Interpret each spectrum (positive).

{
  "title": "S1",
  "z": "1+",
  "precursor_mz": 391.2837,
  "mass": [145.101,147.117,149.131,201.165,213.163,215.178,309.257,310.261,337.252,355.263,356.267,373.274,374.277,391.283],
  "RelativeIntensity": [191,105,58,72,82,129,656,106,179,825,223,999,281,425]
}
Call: Formula C24H38O4, ion [M+H]+. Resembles 12-Ketolithocholic acid (CC(CCC(=O)O)C1CCC2C3CCC4CC(O)CCC4(C)C3CC(=O)C12C) but not peak for peak; possibly an isomer. Eluted at 373 s.
Assigned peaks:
391.283 precursor
373.274 C24H37O3+ (loss of H2O)
355.263 C24H35O2+ (loss of 2 H2O)
337.252 C24H33O+ (loss of 3 H2O)
309.257 C23H33+ (loss of CH6O4)
215.178 C16H23+
213.163 C16H21+
147.117 C11H15+
145.101 C11H13+

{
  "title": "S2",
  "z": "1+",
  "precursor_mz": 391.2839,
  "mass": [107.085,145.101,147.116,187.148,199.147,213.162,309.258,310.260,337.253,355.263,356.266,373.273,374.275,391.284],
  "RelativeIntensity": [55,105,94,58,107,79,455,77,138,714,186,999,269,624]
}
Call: Formula C24H38O4, ion [M+H]+. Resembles 12-Ketolithocholic acid (CC(CCC(=O)O)C1CCC2C3CCC4CC(O)CCC4(C)C3CC(=O)C12C) but not peak for peak; possibly an isomer. (Lipids and lipid-like molecules / Steroids and steroid derivatives). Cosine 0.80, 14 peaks. Eluted at 375 s.
Assigned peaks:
391.284 precursor
373.273 C24H37O3+ (loss of H2O)
355.263 C24H35O2+ (loss of 2 H2O)
337.253 C24H33O+ (loss of 3 H2O)
309.258 C23H33+ (loss of CH6O4)
199.147 C15H19+
145.101 C11H13+

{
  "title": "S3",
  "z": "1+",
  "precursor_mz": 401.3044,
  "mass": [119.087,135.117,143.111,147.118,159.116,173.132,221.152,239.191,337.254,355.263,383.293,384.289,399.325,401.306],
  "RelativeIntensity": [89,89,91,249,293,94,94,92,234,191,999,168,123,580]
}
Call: Ion formula C26H41O3+; adduct and structure open. Likely class: Steroids and steroid derivatives. Eluted at 390 s.
Assigned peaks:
401.306 precursor
383.293 C26H39O2+ (loss of H2O)
355.263 C24H35O2+ (loss of C2H6O)
173.132 C13H17+
159.116 C12H15+
135.117 C10H15+

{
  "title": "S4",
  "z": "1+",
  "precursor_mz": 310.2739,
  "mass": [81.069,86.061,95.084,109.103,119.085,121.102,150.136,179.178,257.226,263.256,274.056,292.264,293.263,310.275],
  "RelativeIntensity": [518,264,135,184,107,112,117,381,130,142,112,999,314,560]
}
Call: Ion formula C19H36NO2+; adduct and structure open. Eluted at 391 s.
Assigned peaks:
310.275 precursor
292.264 C19H34NO+ (loss of H2O)
257.226 C19H29+ (loss of 2 H2O + NH3)
119.085 C9H11+
95.084 C7H11+
86.061 C4H8NO+
81.069 C6H9+

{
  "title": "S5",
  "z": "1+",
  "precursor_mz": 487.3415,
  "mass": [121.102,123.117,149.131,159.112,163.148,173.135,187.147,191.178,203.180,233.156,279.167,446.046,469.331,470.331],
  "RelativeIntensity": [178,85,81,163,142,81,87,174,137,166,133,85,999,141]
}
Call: Ion formula C30H47O5+; adduct and structure open. Eluted at 398 s.
Assigned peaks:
469.331 C30H45O4+ (loss of H2O)
187.147 C14H19+
163.148 C12H19+
149.131 C11H17+
123.117 C9H15+
121.102 C9H13+

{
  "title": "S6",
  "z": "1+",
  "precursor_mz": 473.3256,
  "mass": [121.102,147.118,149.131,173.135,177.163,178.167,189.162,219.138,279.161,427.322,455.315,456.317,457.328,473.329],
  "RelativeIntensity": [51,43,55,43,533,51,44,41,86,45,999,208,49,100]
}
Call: C29H45O5+; most likely C29H44O5 as [M+H]+. No structure assigned. Eluted at 401 s.
Assigned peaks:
473.329 precursor
455.315 C29H43O4+ (loss of H2O)
219.138 C14H19O2+
177.163 C13H21+
121.102 C9H13+

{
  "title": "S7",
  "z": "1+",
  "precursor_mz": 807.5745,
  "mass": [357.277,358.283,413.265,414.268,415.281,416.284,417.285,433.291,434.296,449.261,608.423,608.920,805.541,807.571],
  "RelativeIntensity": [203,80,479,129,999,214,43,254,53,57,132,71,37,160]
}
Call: Ion formula C48H80NaO8+; adduct and structure open. Likely class: Steroids and steroid derivatives. Eluted at 405 s.
Assigned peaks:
807.571 precursor
433.291 C24H42NaO5+
415.281 C24H40NaO4+
413.265 C24H38NaO4+

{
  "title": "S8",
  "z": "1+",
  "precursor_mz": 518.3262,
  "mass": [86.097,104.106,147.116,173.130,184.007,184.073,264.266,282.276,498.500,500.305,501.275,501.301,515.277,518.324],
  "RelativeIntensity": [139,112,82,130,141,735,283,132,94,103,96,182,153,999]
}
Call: lysophosphatidylcholine; LPC 18:3; C26H48NO7P; [M+H]+. The chain is known only by its carbons and double bonds. Eluted at 408 s.
Assigned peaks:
518.324 precursor
184.073 C5H15NO4P+
147.116 C11H15+
104.106 C5H14NO+
86.097 C5H12N+

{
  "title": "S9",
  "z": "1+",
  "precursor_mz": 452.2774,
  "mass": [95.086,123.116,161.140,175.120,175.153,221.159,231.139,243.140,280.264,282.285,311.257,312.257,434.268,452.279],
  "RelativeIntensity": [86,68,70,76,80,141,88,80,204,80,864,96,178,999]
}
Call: [M+H]+ of LPE 16:1, C21H42NO7P (rule-based lipid annotation). Eluted at 411 s.
Assigned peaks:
452.279 precursor
311.257 C19H35O3+
280.264 C18H34NO+
95.086 C7H11+

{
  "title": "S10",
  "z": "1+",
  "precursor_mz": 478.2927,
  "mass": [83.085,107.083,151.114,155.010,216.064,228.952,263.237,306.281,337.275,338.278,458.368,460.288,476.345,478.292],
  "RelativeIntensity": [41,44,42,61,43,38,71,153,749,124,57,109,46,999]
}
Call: Level 3: LPE 18:2 | C23H44NO7P | [M+H]+. Eluted at 432 s.
Assigned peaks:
478.292 precursor
263.237 C18H31O+
155.010 C3H8O5P+
83.085 C6H11+

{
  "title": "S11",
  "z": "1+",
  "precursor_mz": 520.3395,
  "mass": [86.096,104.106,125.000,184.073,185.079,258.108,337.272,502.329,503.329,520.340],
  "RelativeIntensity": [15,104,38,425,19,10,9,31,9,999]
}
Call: Fragments are those of a lysophosphatidylcholine. Mass fits LPC 18:2, C26H50NO7P, as [M+H]+. The chain is known only by its carbons and double bonds. Eluted at 435 s.
Assigned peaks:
520.340 precursor
502.329 C26H49NO6P+ (loss of H2O)
184.073 C5H15NO4P+
125.000 C2H6O4P+
104.106 C5H14NO+

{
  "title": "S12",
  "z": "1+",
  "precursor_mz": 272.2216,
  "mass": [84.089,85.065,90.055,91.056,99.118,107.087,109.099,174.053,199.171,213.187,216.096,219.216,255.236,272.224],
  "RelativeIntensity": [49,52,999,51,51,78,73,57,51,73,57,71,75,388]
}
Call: C15H30NO3+; most likely C15H29NO3 as [M+H]+. No structure assigned. Likely class: Carboxylic acids and derivatives. Eluted at 436 s.
Assigned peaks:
272.224 precursor
90.055 C3H8NO2+
85.065 C5H9O+

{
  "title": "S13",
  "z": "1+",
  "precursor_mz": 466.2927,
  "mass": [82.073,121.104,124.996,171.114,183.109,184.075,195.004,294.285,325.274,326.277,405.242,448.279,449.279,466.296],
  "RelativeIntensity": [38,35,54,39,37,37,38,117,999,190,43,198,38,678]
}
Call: [M+H]+ of LPE 17:1, C22H44NO7P (rule-based lipid annotation). Eluted at 436 s.
Assigned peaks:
466.296 precursor
325.274 C20H37O3+

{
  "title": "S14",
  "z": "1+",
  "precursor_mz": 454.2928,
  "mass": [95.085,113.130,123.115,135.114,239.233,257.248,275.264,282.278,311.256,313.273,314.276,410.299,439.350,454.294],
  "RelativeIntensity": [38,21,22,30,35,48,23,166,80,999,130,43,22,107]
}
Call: LPE 16:0, C21H44NO7P, [M+H]+; lysophosphatidylethanolamine by its class-specific fragments. Branching and the place of the chain on the backbone are not determined. Eluted at 437 s.
Assigned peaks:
454.294 precursor
313.273 C19H37O3+
257.248 C16H33O2+

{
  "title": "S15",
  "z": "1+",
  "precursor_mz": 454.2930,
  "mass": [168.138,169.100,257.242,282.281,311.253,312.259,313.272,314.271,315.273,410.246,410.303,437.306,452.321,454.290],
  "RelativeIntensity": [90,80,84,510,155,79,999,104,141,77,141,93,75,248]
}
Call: Level 3: LPE 16:0 | C21H44NO7P | [M+H]+. Branching and the place of the chain on the backbone are not determined. Eluted at 440 s.
Assigned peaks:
454.290 precursor
410.303 C20H45NO5P+ (loss of CO2)
169.100 C6H18O3P+
168.138 C10H18NO+

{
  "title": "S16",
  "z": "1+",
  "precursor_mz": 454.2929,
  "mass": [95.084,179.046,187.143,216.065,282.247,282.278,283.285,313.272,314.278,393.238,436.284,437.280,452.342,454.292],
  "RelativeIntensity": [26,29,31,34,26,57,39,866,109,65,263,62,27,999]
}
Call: LPE 16:0, C21H44NO7P, [M+H]+; lysophosphatidylethanolamine by its class-specific fragments. Eluted at 442 s.
Assigned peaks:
454.292 precursor
393.238 C19H38O6P+ (loss of C2H7NO)

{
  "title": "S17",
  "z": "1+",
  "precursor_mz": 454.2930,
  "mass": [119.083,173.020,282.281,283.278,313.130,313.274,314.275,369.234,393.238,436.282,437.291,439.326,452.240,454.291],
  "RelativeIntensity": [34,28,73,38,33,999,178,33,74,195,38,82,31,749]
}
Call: Fragments are those of a lysophosphatidylethanolamine. Mass fits LPE 16:0, C21H44NO7P, as [M+H]+. Eluted at 445 s.
Assigned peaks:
454.291 precursor
436.282 C21H43NO6P+ (loss of H2O)
313.274 C19H37O3+

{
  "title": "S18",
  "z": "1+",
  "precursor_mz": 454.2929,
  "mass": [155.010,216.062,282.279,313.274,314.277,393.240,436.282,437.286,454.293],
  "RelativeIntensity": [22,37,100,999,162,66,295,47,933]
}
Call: Fragments are those of a lysophosphatidylethanolamine. Mass fits LPE 16:0, C21H44NO7P, as [M+H]+. Branching and the place of the chain on the backbone are not determined. Eluted at 447 s.
Assigned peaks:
454.293 precursor
436.282 C21H43NO6P+ (loss of H2O)
393.240 C19H38O6P+ (loss of C2H7NO)
313.274 C19H37O3+
282.279 C18H36NO+

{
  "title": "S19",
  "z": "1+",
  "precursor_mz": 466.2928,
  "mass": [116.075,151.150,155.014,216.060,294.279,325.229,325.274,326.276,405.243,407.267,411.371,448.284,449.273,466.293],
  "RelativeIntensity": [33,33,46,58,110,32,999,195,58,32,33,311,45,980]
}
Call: Level 3: LPE 17:1 | C22H44NO7P | [M+H]+. Eluted at 447 s.
Assigned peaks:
466.293 precursor
325.274 C20H37O3+
294.279 C19H36NO+

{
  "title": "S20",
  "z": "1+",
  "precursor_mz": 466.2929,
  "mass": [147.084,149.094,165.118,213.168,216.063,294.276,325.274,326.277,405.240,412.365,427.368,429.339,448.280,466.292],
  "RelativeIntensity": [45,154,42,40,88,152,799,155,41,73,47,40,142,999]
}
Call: Lipid: LPE 17:1 (C22H44NO7P, [M+H]+). Eluted at 448 s.
Assigned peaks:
466.292 precursor
448.280 C22H43NO6P+ (loss of H2O)
405.240 C20H38O6P+ (loss of C2H7NO)
325.274 C20H37O3+
216.063 C5H15NO6P+

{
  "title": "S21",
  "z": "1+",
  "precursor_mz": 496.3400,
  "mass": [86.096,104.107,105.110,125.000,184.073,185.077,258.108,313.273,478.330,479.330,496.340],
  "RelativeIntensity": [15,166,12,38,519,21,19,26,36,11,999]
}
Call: LPC 16:0, C24H50NO7P, [M+H]+; lysophosphatidylcholine by its class-specific fragments. The spectrum gives chain length, not branching or attachment site. Eluted at 452 s.
Assigned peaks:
496.340 precursor
478.330 C24H49NO6P+ (loss of H2O)
313.273 C19H37O3+
184.073 C5H15NO4P+
125.000 C2H6O4P+
104.107 C5H14NO+

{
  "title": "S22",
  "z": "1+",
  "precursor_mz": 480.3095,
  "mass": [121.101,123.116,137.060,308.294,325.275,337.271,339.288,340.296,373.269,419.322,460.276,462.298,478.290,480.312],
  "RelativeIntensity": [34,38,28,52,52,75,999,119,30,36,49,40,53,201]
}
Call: Fragments are those of a lysophosphatidylethanolamine. Mass fits LPE 18:1, C23H46NO7P, as [M+H]+. Eluted at 452 s.
Assigned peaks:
480.312 precursor
462.298 C23H45NO6P+ (loss of H2O)
339.288 C21H39O3+
308.294 C20H38NO+

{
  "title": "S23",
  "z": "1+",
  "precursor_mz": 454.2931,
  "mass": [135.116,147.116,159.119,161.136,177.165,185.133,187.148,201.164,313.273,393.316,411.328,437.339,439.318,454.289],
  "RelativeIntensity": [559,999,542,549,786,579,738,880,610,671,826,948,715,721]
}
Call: LPE 16:0, C21H44NO7P, [M+H]+; lysophosphatidylethanolamine by its class-specific fragments. Branching and the place of the chain on the backbone are not determined. Eluted at 453 s.
Assigned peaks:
454.289 precursor
313.273 C19H37O3+
201.164 C15H21+
187.148 C14H19+
185.133 C14H17+
147.116 C11H15+
135.116 C10H15+

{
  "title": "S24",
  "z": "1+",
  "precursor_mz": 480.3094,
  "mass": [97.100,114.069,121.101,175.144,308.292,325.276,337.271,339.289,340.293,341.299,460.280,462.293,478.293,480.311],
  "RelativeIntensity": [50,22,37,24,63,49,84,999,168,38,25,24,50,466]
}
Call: lysophosphatidylethanolamine; LPE 18:1; C23H46NO7P; [M+H]+. Eluted at 453 s.
Assigned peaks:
480.311 precursor
339.289 C21H39O3+

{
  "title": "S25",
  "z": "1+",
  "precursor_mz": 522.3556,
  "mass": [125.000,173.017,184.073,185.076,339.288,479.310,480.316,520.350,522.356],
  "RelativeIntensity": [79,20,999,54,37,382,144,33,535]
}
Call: Ion formula C26H53NO7P+; adduct and structure open. Likely class: Glycerophospholipids. Eluted at 455 s.
Assigned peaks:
184.073 C5H15NO4P+
125.000 C2H6O4P+

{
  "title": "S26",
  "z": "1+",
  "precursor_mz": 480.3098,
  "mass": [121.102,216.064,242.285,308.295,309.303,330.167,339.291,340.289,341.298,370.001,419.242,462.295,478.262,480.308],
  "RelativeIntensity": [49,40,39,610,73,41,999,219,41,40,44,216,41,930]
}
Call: lysophosphatidylethanolamine; LPE 18:1; C23H46NO7P; [M+H]+. Double-bond position and branching are not determined. Eluted at 459 s.
Assigned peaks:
480.308 precursor
330.167 C12H29NO7P+
308.295 C20H38NO+

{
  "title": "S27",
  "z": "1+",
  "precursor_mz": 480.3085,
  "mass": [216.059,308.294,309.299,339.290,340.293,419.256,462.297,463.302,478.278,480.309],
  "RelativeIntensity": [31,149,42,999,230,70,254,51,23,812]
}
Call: [M+H]+ of LPE 18:1, C23H46NO7P (rule-based lipid annotation). Double-bond position and branching are not determined. Eluted at 459 s.
Assigned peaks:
480.309 precursor
462.297 C23H45NO6P+ (loss of H2O)
419.256 C21H40O6P+ (loss of C2H7NO)
339.290 C21H39O3+
308.294 C20H38NO+

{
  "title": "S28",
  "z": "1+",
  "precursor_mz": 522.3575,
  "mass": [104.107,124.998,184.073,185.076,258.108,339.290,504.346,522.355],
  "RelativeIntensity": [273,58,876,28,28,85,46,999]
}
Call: Fragments are those of a lysophosphatidylcholine. Mass fits LPC 18:1, C26H52NO7P, as [M+H]+. The chain is known only by its carbons and double bonds. Eluted at 463 s.
Assigned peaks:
522.355 precursor
504.346 C26H51NO6P+ (loss of H2O)
339.290 C21H39O3+
184.073 C5H15NO4P+
104.107 C5H14NO+

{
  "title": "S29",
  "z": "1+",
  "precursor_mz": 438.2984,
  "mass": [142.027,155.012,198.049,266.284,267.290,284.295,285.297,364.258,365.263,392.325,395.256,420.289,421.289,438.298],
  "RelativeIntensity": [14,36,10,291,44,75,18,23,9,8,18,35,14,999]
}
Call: C21H45NO6P+; most likely C21H44NO6P as [M+H]+. No structure assigned. Eluted at 464 s.
Assigned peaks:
438.298 precursor
395.256 C19H40O6P+ (loss of C2H5N)
284.295 C18H38NO+
266.284 C18H36N+
142.027 C2H9NO4P+

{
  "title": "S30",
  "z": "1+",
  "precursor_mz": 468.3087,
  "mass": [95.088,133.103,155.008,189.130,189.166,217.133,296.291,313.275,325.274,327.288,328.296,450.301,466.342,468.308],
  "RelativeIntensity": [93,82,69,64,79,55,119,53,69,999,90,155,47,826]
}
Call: Level 3: LPE 17:0 | C22H46NO7P | [M+H]+. Eluted at 465 s.
Assigned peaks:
468.308 precursor
327.288 C20H39O3+
325.274 C20H37O3+

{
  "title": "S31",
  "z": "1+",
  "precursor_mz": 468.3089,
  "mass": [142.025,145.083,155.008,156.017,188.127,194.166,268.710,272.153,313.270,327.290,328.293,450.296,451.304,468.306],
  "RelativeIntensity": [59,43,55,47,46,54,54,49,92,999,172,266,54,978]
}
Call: LPE 17:0, C22H46NO7P, [M+H]+; lysophosphatidylethanolamine by its class-specific fragments. Eluted at 466 s.
Assigned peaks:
468.306 precursor
327.290 C20H39O3+

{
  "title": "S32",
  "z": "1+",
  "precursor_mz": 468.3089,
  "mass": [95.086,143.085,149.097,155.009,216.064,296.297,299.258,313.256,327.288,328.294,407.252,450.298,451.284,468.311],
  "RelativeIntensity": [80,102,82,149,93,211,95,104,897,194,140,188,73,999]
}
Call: Lipid: LPE 17:0 (C22H46NO7P, [M+H]+). The spectrum gives chain length, not branching or attachment site. Eluted at 467 s.
Assigned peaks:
468.311 precursor
450.298 C22H45NO6P+ (loss of H2O)
299.258 C18H35O3+
216.064 C5H15NO6P+
149.097 C10H13O+
143.085 C11H11+
95.086 C7H11+

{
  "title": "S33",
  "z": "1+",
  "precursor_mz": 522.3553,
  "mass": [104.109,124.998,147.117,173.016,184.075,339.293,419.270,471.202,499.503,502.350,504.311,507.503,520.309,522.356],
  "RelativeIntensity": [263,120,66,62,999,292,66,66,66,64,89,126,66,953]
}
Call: Ion formula C26H53NO7P+; adduct and structure open. Likely class: Glycerophospholipids. Eluted at 471 s.
Assigned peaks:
522.356 precursor
419.270 C25H40O3P+
339.293 C24H37N+•
184.075 C12H10NO+
147.117 C11H15+

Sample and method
Sample origin: Mus musculus
Acquired on: Bruker impact HD (Q-TOF)
Preparation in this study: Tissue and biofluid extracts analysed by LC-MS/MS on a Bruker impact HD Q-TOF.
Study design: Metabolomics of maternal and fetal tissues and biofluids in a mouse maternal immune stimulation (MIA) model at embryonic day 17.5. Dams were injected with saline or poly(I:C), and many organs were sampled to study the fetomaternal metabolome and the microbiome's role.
Time: embryonic day 17.5
Dataset: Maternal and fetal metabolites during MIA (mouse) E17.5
